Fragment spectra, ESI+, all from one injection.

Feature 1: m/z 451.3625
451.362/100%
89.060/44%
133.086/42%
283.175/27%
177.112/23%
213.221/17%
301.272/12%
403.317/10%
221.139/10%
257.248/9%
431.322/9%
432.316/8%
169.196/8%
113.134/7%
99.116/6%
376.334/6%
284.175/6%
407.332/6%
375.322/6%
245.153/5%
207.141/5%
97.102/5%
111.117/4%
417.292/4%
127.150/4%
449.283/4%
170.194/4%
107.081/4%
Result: Peaks explained: 301.272 C18H37O3+, 283.175 C12H27O7+, 257.248 C16H33O2+, 213.221 C14H29O+, 169.196 C12H25+, 99.116 C7H15+. Likely formula C24H50O7 ([M+H]+, ion C24H51O7+). Class: Organooxygen compounds. It comes off at 417 s.
Possible structures for C24H50O7 [M+H]+ (probability): Hexaethylene glycol monododecyl ether, CCCCCCCCCCCCOCCOCCOCCOCCOCCOCCO, p=46% | other, p=54%

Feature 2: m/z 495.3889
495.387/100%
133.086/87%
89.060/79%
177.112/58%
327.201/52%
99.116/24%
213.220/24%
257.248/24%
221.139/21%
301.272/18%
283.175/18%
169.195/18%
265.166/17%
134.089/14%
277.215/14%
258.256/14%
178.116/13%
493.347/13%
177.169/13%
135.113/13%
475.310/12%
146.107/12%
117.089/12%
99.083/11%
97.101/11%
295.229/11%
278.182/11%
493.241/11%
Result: Fragment formulas: 177.112 C8H17O4+, 133.086 C6H13O3+, 89.060 C4H9O2+. Likely formula C26H54O8 ([M+H]+, ion C26H55O8+). Class: Organooxygen compounds. It comes off at 417 s.
Possible structures for C26H54O8 [M+H]+ (probability): Dodecylheptaglycol, CCCCCCCCCCCCOCCOCCOCCOCCOCCOCCOCCO, p=48% | other, p=52%

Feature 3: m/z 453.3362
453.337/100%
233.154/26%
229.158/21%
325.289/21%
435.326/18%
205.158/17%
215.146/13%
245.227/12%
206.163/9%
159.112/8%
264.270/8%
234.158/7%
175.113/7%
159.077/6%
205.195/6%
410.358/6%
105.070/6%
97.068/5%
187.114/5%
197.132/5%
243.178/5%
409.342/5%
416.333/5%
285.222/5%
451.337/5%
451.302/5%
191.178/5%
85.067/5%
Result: Peaks explained: 435.326 C30H43O2+, 325.289 C24H37+, 233.154 C15H21O2+, 229.158 C16H21O+. The ion is C30H45O3+. It comes off at 442 s.

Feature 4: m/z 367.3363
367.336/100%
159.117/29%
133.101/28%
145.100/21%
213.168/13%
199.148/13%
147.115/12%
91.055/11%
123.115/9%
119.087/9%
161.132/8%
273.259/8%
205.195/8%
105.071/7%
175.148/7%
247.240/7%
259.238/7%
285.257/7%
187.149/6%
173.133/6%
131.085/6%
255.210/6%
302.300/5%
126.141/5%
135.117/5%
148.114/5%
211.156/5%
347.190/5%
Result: Fragment formulas: 159.117 C12H15+, 145.100 C11H13+, 133.101 C10H13+. The ion is C27H43+. It comes off at 497 s.
Possible structures for C27H46O2 [M+H-2H2O]+ (probability): CC(C)CCCC(C)C1CCC2(O)C3CC=C4CC(O)CCC4(C)C3CCC12C, p=6% | 7alpha-Hydroxycholesterol, CC(C)CCCC(C)C1CCC2C3C(O)C=C4CC(O)CCC4(C)C3CCC12C, p=4% | other, p=90%

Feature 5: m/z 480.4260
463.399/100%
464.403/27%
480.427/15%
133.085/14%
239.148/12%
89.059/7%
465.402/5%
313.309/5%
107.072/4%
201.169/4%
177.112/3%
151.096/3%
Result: Fragment formulas: 463.399 C26H55O6+, 239.148 C10H23O6+. Likely formula C26H54O6 ([M+NH4]+, ion C26H58NO6+). Class: Organooxygen compounds. It comes off at 498 s.
Possible structures for C26H54O6 [M+NH4]+ (probability): 2-[2-[2-[2-(2-hexadecoxyethoxy)ethoxy]ethoxy]ethoxy]ethanol, CCCCCCCCCCCCCCCCOCCOCCOCCOCCOCCO, p=46% | other, p=54%

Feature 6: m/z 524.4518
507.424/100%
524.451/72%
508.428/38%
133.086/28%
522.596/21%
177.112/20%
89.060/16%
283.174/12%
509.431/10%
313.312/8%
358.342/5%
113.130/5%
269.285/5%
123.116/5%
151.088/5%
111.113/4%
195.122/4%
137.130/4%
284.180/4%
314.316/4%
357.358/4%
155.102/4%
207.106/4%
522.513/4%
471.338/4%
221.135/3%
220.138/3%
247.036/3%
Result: Peaks explained: 507.424 C28H59O7+, 283.174 C12H27O7+, 269.285 C18H37O+, 195.122 C8H19O5+. Likely formula C28H58O7 ([M+NH4]+, ion C28H62NO7+). Class: Organooxygen compounds. It comes off at 498 s.
Possible structures for C28H58O7 [M+NH4]+ (probability): CCCCCCCCCCCCCCCCOCCOCCOCCOCCOCCOCCO, p=52% | other, p=48%

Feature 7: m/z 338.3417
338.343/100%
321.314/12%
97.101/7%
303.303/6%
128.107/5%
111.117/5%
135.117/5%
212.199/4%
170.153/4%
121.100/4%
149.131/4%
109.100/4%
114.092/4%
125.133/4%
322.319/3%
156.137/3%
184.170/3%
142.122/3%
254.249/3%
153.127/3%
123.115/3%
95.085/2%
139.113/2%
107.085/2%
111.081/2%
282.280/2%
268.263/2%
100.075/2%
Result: Fragment formulas: 321.314 C22H41O+, 303.303 C22H39+, 97.101 C7H13+. Likely formula C22H43NO ([M+H]+, ion C22H44NO+). Class: Fatty Acyls. It comes off at 522 s.

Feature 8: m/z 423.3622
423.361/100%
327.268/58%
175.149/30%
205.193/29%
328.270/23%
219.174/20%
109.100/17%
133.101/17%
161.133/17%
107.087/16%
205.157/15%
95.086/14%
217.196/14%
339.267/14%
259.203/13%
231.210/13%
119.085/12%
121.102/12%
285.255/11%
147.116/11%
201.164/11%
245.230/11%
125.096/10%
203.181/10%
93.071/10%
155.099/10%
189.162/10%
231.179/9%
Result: Main product ions: 327.268 C23H35O+, 175.149 C13H19+. The ion is C30H47O+. It comes off at 524 s.

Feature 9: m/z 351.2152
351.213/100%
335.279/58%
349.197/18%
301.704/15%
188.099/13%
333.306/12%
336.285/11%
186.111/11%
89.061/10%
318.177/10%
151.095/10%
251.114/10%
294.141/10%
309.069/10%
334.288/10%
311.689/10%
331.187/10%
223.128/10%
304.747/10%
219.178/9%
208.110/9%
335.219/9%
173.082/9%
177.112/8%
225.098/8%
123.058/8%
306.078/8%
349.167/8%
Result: Unknown. It comes off at 555 s.

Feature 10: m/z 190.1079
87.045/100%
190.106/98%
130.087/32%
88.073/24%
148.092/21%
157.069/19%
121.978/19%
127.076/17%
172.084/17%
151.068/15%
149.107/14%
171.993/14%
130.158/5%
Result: Peaks explained: 130.087 C6H12NO2+, 127.076 C7H11O2+, 87.045 C4H7O2+. The ion is C8H16NO4+. It comes off at 589 s.

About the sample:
Listed for the study as a whole: Homo sapiens, environmental samples
Instrument: maXis
Preparation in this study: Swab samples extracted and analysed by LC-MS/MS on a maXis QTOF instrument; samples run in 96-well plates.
Sample: material: house wall surface
Dataset: Amazon skin and environmental samples
Accession: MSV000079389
